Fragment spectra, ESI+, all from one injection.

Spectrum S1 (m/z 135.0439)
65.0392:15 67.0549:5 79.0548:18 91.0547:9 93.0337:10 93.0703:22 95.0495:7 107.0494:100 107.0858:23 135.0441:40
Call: Assigned ions: 107.0494 C7H7O+, 93.0337 C6H5O+, 91.0547 C7H7+, 79.0548 C6H7+, 65.0392 C5H5+. The ion is C8H7O2+. (p = 1.00). Retention 4.4 min.

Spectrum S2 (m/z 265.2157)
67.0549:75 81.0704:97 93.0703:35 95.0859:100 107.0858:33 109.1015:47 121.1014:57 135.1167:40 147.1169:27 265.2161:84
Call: Peaks explained: 121.1014 C9H13+, 95.0859 C7H11+, 81.0704 C6H9+, 67.0549 C5H7+. The ion is C17H29O2+. Likely class: Fatty Acyls. (p = 1.00). Retention 6.3 min.

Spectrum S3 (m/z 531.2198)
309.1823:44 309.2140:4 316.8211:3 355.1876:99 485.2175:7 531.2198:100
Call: Main product ions: 355.1876 C20H28NaO4+, 309.1823 C19H26NaO2+. The ion is C26H36NaO10+. (p = 0.97). Retention 5.2 min.

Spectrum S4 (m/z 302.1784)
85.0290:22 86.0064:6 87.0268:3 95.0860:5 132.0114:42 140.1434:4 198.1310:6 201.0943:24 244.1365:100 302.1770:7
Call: Fragment formulas: 244.1365 C12H22NO2S+, 201.0943 C10H17O2S+, 132.0114 C4H6NO2S+, 85.0290 C4H5O2+. Ion C15H28NO3S+, likely [M+H]+ of C15H27NO3S; structure open. Likely class: Carboxylic acids and derivatives. (p = 0.82). Retention 4.1 min.

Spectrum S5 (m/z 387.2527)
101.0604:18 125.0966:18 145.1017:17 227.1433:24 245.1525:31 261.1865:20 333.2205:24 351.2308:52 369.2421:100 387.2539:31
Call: Fragments: 369.2421 C24H33O3+, 261.1865 C17H25O2+, 227.1433 C16H19O+. The ion is C24H35O4+. Likely class: Steroids and steroid derivatives. (p = 1.00). Retention 5.0 min.
Candidates, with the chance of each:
12alpha-hydroxy-3-oxochola-4,6-dien-24-oate, CC(CCC(=O)O)C1CCC2C3C=CC4=CC(=O)CCC4(C)C3CC(O)C12C as [M+H]+ 21%
7alpha,12alpha-dihydroxy-3-oxochol-4-en-24-oate, CC(CCC(=O)O)C1CCC2C3C(O)CC4=CC(=O)CCC4(C)C3CC(O)C12C as [M+H-H2O]+ 3%
other 76%

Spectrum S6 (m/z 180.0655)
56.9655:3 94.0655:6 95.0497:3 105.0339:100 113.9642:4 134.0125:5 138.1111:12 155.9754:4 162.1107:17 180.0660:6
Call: Peaks explained: 105.0339 C7H5O+, 94.0655 C6H8N+. The ion is C9H10NO3+. Likely class: Benzene and substituted derivatives. (p = 0.92). Retention 1.4 min.

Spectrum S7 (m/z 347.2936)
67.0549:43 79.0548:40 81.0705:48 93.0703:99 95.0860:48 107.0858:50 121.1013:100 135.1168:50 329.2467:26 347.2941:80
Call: Fragment formulas: 135.1168 C10H15+, 121.1013 C9H13+, 107.0858 C8H11+, 95.0860 C7H11+, 93.0703 C7H9+, 81.0705 C6H9+. The ion is C23H39O2+. (p = 0.99). Retention 6.8 min.

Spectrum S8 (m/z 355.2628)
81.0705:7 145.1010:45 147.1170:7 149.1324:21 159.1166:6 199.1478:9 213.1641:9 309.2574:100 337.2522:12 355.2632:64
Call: Main product ions: 337.2522 C24H33O+, 309.2574 C23H33+, 213.1641 C16H21+, 199.1478 C15H19+, 149.1324 C11H17+, 145.1010 C11H13+. The ion is C24H35O2+. Likely class: Steroids and steroid derivatives. (p = 1.00). Retention 5.4 min.

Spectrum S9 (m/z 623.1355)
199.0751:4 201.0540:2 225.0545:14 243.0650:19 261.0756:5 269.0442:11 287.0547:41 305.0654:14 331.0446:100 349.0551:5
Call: No annotation. Retention 0.4 min.

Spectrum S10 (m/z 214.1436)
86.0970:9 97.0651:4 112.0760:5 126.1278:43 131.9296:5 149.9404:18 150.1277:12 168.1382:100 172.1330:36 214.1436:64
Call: Ion C11H20NO3+, likely [M+H]+ of C11H19NO3; structure open. Likely class: Carboxylic acids and derivatives. (p = 0.97). Retention 3.9 min.
Candidates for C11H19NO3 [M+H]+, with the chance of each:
4-methyl-2-[[(Z)-4-oxopent-2-en-2-yl]amino]pentanoic acid, CC(=O)C=C(C)NC(CC(C)C)C(=O)O 30%
CCC(C)C(NC(C)=CC(C)=O)C(=O)O (in silico) 3%
other 67%

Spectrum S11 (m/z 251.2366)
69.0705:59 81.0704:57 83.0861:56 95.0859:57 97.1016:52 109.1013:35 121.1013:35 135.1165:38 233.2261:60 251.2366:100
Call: Peaks explained: 233.2261 C17H29+, 81.0704 C6H9+, 69.0705 C5H9+. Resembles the [M+H-H2O]+ spectrum of FA 16:1 (m/z 237.2213); the precursor differs by +CH2. Ion formula C17H31O+. Suggests one more CH2 (methylated form or homolog). Retention 6.6 min.

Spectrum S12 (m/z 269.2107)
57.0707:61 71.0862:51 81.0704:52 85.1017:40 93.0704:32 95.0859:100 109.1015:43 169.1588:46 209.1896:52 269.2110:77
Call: The ion is C16H29O3+. (p = 1.00). Retention 6.0 min.

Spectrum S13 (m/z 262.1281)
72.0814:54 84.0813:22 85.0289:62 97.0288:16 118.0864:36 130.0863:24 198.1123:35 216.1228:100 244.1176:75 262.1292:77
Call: Peaks explained: 244.1176 C11H18NO5+, 216.1228 C10H18NO4+, 85.0289 C4H5O2+, 72.0814 C4H10N+. Level 3: CAR 4:1;O2 | C11H19NO6 | [M+H]+. Retention 0.4 min.

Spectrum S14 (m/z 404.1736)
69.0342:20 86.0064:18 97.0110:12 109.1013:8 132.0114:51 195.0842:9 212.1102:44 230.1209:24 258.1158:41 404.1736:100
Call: Formula only (level 4): ion C18H30NO7S+; adduct uncertain. Retention 3.1 min.

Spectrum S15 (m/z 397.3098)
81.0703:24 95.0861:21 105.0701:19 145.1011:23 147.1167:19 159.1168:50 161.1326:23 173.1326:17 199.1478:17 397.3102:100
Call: Main product ions: 161.1326 C12H17+, 159.1168 C12H15+, 145.1011 C11H13+, 81.0703 C6H9+. The ion is C27H41O2+. Likely class: Steroids and steroid derivatives. (p = 1.00). Retention 6.1 min.
Candidates, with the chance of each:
3beta,7alpha-Dihydroxy-5-cholestenoate, CC(CCCC(C)C1CCC2C3C(O)C=C4CC(O)CCC4(C)C3CCC12C)C(=O)O as [M+H-2H2O]+ 22%
CC(CCCC(C)C1CCC2C3C=CC4=CC(O)CCC4(C)C3CCC12C)C(=O)O as [M+H-H2O]+ 4%
3beta,4beta-dihydroxycholest-5-en-26-oate, CC(CCCC(C)C1CCC2C3CC=C4C(O)C(O)CCC4(C)C3CCC12C)C(=O)O as [M+H-2H2O]+ 4%
other 70%

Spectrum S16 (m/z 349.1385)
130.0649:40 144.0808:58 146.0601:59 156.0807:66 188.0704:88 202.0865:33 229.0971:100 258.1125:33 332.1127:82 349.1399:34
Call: Main product ions: 332.1127 C17H18NO6+, 229.0971 C13H13N2O2+, 188.0704 C11H10NO2+. The ion is C17H21N2O6+. (p = 1.00). Retention 0.7 min.

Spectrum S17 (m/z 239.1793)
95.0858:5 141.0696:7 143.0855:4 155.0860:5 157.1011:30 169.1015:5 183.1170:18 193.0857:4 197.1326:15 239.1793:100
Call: Assigned ions: 197.1326 C15H17+, 183.1170 C14H15+, 169.1015 C13H13+, 157.1011 C12H13+, 141.0696 C11H9+, 95.0858 C7H11+. The ion is C18H23+. (p = 1.00). Retention 3.6 min.

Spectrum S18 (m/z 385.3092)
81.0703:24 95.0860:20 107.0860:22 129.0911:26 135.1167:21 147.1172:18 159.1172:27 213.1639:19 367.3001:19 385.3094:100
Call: Fragment formulas: 159.1172 C12H15+, 129.0911 C7H13O2+, 81.0703 C6H9+. The ion is C26H41O2+. Likely class: Steroids and steroid derivatives. (p = 1.00). Retention 4.5 min.

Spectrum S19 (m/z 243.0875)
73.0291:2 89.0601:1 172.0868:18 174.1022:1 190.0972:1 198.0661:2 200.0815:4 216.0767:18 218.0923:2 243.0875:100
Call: Peaks explained: 216.0767 C11H10N3O2+, 200.0815 C11H10N3O+, 198.0661 C11H8N3O+, 172.0868 C10H10N3+. Level 2: lumichrome | C12H10N4O2 | [M+H]+ | Cc1cc2nc3[nH]c(=O)[nH]c(=O)c3nc2cc1C. (Organoheterocyclic compounds > Pteridines and derivatives). Retention 3.3 min.

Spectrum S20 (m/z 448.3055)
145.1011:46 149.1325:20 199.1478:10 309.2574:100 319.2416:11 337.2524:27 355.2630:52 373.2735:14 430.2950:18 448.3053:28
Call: The ion is C26H42NO5+. Likely class: Steroids and steroid derivatives. (p = 1.00). Retention 4.8 min.

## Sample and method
Source: Homo sapiens
Acquired on: Q Exactive
Extract: methanol-water (4:1)
Method: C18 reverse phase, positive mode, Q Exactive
Material: blood plasma
Clinical group: healthy
Dataset: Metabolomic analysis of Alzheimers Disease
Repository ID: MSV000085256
